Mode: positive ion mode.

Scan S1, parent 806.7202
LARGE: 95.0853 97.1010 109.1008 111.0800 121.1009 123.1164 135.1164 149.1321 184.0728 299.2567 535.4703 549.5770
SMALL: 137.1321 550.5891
Lipid: TG 47:2 (C50H92O6, [M+NH4]+). It comes off at 69.0 min.

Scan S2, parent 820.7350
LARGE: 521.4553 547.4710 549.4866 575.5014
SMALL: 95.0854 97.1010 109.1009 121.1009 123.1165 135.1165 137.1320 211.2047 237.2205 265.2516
triacylglycerol; TG 48:2; C51H94O6; [M+NH4]+. Sum composition; the individual chains are not resolved. It comes off at 69.2 min.

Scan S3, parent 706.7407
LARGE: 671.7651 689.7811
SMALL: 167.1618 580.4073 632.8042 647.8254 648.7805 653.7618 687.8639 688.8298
Unknown. It comes off at 69.3 min.

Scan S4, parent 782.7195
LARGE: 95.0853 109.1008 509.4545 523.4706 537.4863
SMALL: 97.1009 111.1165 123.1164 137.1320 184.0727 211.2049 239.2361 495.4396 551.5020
Fragment formulas: 523.4706 C33H63O4+, 509.4545 C32H61O4+. [M+NH4]+ of TG 45:0, C48H92O6 (rule-based lipid annotation). Sum composition; the individual chains are not resolved. It comes off at 69.4 min.

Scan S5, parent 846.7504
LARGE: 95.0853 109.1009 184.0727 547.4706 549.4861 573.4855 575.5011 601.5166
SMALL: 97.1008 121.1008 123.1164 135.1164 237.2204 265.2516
Assigned ions: 575.5011 C37H67O4+, 573.4855 C37H65O4+, 549.4861 C35H65O4+, 547.4706 C35H63O4+. Lipid: TG 50:3 (C53H96O6, [M+NH4]+). Only the total of carbons and double bonds is known. It comes off at 69.5 min.

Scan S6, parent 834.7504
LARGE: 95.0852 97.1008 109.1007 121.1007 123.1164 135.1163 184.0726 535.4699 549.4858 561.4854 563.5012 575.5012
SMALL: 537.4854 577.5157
Fragments: 563.5012 C36H67O4+, 535.4699 C34H63O4+. [M+NH4]+ of TG 49:2, C52H96O6 (rule-based lipid annotation). Only the total of carbons and double bonds is known. It comes off at 69.8 min.

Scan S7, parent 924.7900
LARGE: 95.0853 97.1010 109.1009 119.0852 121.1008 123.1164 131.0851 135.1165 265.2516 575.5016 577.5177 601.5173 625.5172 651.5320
Main product ions: 651.5320 C43H71O4+, 625.5172 C41H69O4+, 577.5177 C37H69O4+, 95.0853 C7H11+. Ion C59H106NO6+, likely [M+NH4]+ of C59H102O6; structure open. It comes off at 69.9 min.

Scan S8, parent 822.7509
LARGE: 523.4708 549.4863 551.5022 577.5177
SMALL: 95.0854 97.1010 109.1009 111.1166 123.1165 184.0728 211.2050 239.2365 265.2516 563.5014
[M+NH4]+ of TG 48:1, C51H96O6 (rule-based lipid annotation). Only the total of carbons and double bonds is known. It comes off at 70.0 min.

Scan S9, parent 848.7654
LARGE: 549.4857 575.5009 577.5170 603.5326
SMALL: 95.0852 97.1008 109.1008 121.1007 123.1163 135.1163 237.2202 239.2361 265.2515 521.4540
[M+NH4]+ of TG 50:2, C53H98O6 (rule-based lipid annotation). It comes off at 70.0 min.

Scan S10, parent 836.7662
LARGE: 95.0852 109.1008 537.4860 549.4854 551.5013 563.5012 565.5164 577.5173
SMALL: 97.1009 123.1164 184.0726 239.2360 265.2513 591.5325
Level 3: TG 49:1 | C52H98O6 | [M+NH4]+. It comes off at 70.4 min.

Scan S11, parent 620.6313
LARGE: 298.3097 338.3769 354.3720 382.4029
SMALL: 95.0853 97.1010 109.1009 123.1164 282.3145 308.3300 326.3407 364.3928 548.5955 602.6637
Composition C41H82NO2+; not identified further. It comes off at 70.4 min.

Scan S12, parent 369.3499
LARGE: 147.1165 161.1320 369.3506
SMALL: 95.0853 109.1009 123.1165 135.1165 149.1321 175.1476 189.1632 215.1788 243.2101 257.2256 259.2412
Composition C27H45+; not identified further. Likely class: Steroids and steroid derivatives. It comes off at 70.9 min.

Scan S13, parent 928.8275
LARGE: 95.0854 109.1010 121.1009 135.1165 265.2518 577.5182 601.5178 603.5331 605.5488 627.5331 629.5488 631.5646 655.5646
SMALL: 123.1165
triacylglycerol; TG 56:4; C59H106O6; [M+NH4]+. It comes off at 71.1 min.

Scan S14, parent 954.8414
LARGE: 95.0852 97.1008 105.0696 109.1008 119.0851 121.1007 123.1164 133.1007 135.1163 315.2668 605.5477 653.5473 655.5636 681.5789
triacylglycerol; TG 58:5; C61H108O6; [M+NH4]+. It comes off at 71.4 min.

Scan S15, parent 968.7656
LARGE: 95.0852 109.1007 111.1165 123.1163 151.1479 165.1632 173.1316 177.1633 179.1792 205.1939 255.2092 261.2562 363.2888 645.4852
Ion C63H102NO6+, likely [M+NH4]+ of C63H98O6; structure open. It comes off at 71.7 min.

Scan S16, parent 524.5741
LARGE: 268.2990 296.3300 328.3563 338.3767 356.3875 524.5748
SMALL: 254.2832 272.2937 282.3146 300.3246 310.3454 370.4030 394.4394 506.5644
Assigned ions: 356.3875 C23H50NO+, 328.3563 C21H46NO+. Composition C35H74NO+; not identified further. Likely class: Organonitrogen compounds. It comes off at 71.9 min.

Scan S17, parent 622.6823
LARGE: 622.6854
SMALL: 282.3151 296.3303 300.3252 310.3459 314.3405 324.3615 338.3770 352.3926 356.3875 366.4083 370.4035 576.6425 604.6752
Assigned ions: 604.6752 C42H86N+, 352.3926 C24H50N+. Ion C42H88NO+, likely [M+H]+ of C42H87NO; structure open. It comes off at 72.0 min.

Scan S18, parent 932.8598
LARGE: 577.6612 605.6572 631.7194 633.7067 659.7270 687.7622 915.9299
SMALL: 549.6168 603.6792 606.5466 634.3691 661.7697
Main product ions: 605.6572 C42H85O+, 577.6612 C41H85+. Composition C59H114NO6+; not identified further. It comes off at 72.2 min.

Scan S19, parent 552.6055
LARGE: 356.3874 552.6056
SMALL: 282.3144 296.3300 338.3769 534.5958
Main product ions: 356.3874 C23H50NO+, 296.3300 C20H42N+. Composition C37H78NO+; not identified further. It comes off at 72.6 min.

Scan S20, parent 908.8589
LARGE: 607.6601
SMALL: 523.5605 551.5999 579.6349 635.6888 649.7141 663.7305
Composition C57H114NO6+; not identified further. It comes off at 72.8 min.

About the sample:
Source: Homo sapiens
Acquired on: LTQ Orbitrap Velos
Time: 0 h
Material: primary lung fibroblasts
Method: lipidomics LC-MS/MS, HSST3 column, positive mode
Treatment: icMERS-CoV infection
Title: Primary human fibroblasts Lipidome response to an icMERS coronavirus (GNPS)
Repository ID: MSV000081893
